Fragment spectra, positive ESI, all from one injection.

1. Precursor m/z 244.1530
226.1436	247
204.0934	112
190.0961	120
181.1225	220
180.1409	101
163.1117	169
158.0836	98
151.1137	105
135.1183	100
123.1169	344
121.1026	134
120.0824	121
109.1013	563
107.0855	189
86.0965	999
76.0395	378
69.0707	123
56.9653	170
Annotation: Ion formula C12H22NO4+; adduct and structure open. Class: Carboxylic acids and derivatives. It comes off at 183 s.

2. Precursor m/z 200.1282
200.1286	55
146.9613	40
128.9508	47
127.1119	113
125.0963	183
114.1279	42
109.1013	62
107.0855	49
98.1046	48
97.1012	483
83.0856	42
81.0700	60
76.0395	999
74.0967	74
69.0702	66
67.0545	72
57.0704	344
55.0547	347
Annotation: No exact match. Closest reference: 3-hydroxynonanoyl glycine, CCCCCCC(O)CC(=O)NCC(=O)O ([M+H-H2O]+ 214.1438), shifted by -14.0157 (-CH2). That gives C10H18NO3+. Treat the relationship as a lead only. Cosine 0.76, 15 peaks. It comes off at 201 s.

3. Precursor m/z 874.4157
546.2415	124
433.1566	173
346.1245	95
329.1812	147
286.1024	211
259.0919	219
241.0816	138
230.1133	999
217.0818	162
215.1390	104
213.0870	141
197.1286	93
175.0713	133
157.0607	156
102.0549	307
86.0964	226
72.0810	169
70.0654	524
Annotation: Likely formula C36H59N9O16 ([M+H]+, ion C36H60N9O16+). Class: Carboxylic acids and derivatives. It comes off at 120 s.

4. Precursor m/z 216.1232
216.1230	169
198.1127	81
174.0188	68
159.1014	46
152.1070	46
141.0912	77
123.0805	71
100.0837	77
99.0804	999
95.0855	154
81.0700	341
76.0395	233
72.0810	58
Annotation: Ion formula C10H18NO4+; adduct and structure open. Class: Carboxylic acids and derivatives. It comes off at 128 s.
Possible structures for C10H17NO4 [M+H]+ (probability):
CC1CCCC(CC(=O)NCC(=O)O)O1 (in silico): 9%
2-[(2,4,5-trimethyloxolane-3-carbonyl)amino]acetic acid, CC1OC(C)C(C(=O)NCC(=O)O)C1C: 3%
none of these: 88%

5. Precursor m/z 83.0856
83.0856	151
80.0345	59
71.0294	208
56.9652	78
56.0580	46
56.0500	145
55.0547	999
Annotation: Ion formula C6H11+; adduct and structure open. Possibly formed in the source. It comes off at 133 s.

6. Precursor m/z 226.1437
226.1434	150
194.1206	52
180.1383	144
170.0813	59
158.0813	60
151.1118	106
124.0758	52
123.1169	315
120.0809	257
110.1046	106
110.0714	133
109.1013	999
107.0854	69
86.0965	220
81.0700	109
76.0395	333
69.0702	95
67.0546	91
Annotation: Ion formula C12H20NO3+; adduct and structure open. Class: Carboxylic acids and derivatives. It comes off at 140 s.

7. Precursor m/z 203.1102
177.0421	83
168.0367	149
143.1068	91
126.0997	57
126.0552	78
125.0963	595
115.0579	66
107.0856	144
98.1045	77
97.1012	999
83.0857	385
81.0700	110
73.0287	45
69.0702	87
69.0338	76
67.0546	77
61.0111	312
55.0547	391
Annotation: Ion formula C10H19O2S+; adduct and structure open. It comes off at 170 s.

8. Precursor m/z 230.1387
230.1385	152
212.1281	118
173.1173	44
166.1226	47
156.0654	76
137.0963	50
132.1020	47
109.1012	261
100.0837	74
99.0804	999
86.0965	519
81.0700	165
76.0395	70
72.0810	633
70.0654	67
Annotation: Likely formula C11H19NO4 ([M+H]+, ion C11H20NO4+). Class: Carboxylic acids and derivatives. It comes off at 138 s.

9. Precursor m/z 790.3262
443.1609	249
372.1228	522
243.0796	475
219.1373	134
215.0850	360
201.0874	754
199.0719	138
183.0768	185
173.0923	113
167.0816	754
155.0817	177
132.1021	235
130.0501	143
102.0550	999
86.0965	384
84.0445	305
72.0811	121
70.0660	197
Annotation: Likely formula C32H51N7O14S ([M+H]+, ion C32H52N7O14S+). It comes off at 152 s.

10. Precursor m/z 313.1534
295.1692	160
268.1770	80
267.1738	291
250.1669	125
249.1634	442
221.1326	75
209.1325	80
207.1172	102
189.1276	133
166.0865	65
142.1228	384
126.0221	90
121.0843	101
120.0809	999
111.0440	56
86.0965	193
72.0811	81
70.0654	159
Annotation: [M+H]+ of C18H20N2O3: Phe-Phe, NC(Cc1ccccc1)C(=O)NC(Cc1ccccc1)C(=O)O, or an isomer much like it. It comes off at 150 s.
Possible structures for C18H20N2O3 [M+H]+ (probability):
Phe-Phe, NC(Cc1ccccc1)C(=O)NC(Cc1ccccc1)C(=O)O: 97%
none of these: 3%

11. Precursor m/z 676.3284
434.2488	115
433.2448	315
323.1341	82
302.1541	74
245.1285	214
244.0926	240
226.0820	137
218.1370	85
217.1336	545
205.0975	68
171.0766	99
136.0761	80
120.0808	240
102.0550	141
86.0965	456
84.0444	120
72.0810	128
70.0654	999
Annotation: Likely formula C31H45N7O10 ([M+H]+, ion C31H46N7O10+). It comes off at 172 s.

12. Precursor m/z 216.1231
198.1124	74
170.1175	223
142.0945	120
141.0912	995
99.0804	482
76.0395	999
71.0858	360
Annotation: Level 3: related to the [M+H]+ ion of 3-oxo-C8-homoserine lactone, CCCCCC(=O)CC(=O)NC1CCOC1=O, with -C2H2 (-26.0157 Da). Formula C10H17NO4, [M+H]+. The scaffold is a hypothesis. It comes off at 165 s.

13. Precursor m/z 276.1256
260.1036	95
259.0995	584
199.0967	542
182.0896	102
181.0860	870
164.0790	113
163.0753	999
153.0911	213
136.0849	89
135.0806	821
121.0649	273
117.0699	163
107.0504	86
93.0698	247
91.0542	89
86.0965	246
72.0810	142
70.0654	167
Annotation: Ion formula C12H22NO4S+; adduct and structure open. It comes off at 129 s.

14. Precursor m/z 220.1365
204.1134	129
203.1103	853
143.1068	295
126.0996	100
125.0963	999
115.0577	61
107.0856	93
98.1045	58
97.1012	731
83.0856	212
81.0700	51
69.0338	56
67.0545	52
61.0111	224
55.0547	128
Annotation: Ion formula C10H22NO2S+; adduct and structure open. It comes off at 170 s.

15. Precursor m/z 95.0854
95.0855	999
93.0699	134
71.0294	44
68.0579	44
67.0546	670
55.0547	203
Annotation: Ion formula C7H11+; adduct and structure open. It comes off at 170 s.

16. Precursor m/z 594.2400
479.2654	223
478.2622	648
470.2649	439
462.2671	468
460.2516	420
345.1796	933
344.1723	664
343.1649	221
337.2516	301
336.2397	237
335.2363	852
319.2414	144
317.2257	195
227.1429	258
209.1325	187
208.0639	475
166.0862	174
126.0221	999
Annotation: Ion formula C26H44NO10S2+; adduct and structure open. Class: Steroids and steroid derivatives. It comes off at 202 s.
Possible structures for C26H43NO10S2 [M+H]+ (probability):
CC(CCC(=O)NCCS(=O)(=O)O)C1CCC2C3C(O)C=C4CC(OS(=O)(=O)O)CCC4(C)C3CC(O)C12C: 30%
none of these: 70%

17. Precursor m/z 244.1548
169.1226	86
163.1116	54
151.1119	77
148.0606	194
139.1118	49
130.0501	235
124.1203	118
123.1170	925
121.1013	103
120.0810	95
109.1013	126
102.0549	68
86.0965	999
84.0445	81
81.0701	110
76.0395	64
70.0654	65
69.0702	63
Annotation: Ion formula C12H22NO4+; adduct and structure open. Class: Carboxylic acids and derivatives. It comes off at 149 s.

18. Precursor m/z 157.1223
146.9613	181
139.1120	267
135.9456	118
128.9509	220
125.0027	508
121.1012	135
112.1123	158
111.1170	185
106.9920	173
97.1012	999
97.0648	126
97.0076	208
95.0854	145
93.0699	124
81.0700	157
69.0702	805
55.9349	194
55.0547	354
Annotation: Ion formula C9H17O2+; adduct and structure open. It comes off at 190 s.

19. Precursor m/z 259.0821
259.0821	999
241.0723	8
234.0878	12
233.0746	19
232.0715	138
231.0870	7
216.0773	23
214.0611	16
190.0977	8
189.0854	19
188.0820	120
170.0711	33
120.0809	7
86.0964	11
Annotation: Likely formula C12H10N4O3 ([M+H]+, ion C12H11N4O3+). Class: Pteridines and derivatives. It comes off at 122 s.
Possible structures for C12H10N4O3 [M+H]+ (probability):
8-methoxy-7-methyl-1H-benzo[g]pteridine-2,4-dione, COc1cc2nc3[nH]c(=O)[nH]c(=O)c3nc2cc1C: 9%
11-hydroxylumichrome, Cc1cc2nc3[nH]c(=O)[nH]c(=O)c3nc2cc1CO: 7%
none of these: 84%

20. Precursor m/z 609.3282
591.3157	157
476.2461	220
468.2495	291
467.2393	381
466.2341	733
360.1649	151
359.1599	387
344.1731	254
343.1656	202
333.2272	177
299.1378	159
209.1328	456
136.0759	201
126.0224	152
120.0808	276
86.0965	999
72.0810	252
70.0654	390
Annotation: Likely formula C33H44N4O7 ([M+H]+, ion C33H45N4O7+). Class: Tetrapyrroles and derivatives. It comes off at 188 s.

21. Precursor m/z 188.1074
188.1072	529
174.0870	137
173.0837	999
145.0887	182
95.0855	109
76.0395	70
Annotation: Ion formula C12H14NO+; adduct and structure open. It comes off at 207 s.

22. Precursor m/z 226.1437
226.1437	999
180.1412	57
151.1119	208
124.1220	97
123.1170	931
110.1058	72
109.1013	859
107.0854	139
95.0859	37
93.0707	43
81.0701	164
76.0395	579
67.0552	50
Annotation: Ion formula C12H20NO3+; adduct and structure open. Class: Carboxylic acids and derivatives. It comes off at 203 s.

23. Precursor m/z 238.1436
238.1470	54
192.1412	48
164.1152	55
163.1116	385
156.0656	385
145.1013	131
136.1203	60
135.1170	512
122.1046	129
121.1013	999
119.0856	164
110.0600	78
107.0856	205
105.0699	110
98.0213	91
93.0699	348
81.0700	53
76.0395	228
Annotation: Ion formula C13H20NO3+; adduct and structure open. Class: Carboxylic acids and derivatives. It comes off at 164 s.

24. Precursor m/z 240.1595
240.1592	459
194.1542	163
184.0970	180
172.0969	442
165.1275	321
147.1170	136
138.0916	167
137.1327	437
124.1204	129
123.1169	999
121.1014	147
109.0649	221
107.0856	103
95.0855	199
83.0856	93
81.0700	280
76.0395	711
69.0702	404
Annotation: Likely formula C13H21NO3 ([M+H]+, ion C13H22NO3+). Class: Carboxylic acids and derivatives. It comes off at 142 s.
Possible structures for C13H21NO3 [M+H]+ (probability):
CC(C)=CCCC(C)=CCC(=O)NCC(=O)O (in silico): 10%
C=C(C)C(CC=C(C)C)CC(=O)NCC(=O)O (in silico): 4%
none of these: 86%

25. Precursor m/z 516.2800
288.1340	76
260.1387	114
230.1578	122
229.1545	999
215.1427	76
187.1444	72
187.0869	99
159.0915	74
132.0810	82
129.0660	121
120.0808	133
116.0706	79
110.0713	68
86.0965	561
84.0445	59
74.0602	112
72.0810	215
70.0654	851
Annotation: Likely formula C26H37N5O6 ([M+H]+, ion C26H38N5O6+). It comes off at 172 s.
Possible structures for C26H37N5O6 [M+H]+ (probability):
CCC(C)C(NC(=O)C1CCCN1C(=O)C(Cc1c[nH]c2ccccc12)NC(=O)C(N)C(C)O)C(=O)O (in silico): 9%
CC(C)CC(NC(=O)C1CCCN1C(=O)C(Cc1c[nH]c2ccccc12)NC(=O)C(N)C(C)O)C(=O)O (in silico): 4%
none of these: 87%

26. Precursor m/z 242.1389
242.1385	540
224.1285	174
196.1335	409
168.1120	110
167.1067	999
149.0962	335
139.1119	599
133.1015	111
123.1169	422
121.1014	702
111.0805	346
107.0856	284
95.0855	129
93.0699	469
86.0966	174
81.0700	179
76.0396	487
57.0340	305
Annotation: Ion formula C12H20NO4+; adduct and structure open. Class: Carboxylic acids and derivatives. It comes off at 152 s.

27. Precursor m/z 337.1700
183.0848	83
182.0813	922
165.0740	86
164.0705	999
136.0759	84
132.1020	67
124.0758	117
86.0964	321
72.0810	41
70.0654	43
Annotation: Unknown. It comes off at 173 s.

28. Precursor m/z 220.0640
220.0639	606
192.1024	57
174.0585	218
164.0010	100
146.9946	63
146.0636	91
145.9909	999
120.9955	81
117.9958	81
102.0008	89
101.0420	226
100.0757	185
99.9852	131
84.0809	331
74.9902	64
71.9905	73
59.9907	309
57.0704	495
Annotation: Likely formula C8H13NO4S ([M+H]+, ion C8H14NO4S+). It comes off at 148 s.

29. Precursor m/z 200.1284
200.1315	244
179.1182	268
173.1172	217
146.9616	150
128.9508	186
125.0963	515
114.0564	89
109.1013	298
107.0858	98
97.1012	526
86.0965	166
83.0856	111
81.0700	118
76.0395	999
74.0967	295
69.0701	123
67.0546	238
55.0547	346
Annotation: Ion formula C10H18NO3+; adduct and structure open. Class: Carboxylic acids and derivatives. Possibly formed in the source. It comes off at 157 s.

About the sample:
Sample origin: Mus musculus
Acquired on: Q Exactive
Preparation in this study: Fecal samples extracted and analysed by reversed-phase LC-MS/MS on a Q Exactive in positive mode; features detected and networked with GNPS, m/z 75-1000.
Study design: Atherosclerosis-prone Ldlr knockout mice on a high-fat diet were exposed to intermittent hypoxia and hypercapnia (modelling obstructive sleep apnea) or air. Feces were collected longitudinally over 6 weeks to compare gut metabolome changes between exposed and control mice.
Sample: health: obstructive sleep apnea model; medium: high-fat diet; method: RPLC positive mode Q Exactive; time: age 10.5 weeks; material: feces; treatment: intermittent hypoxia and hypercapnia; genotype: Ldlr knockout
Dataset: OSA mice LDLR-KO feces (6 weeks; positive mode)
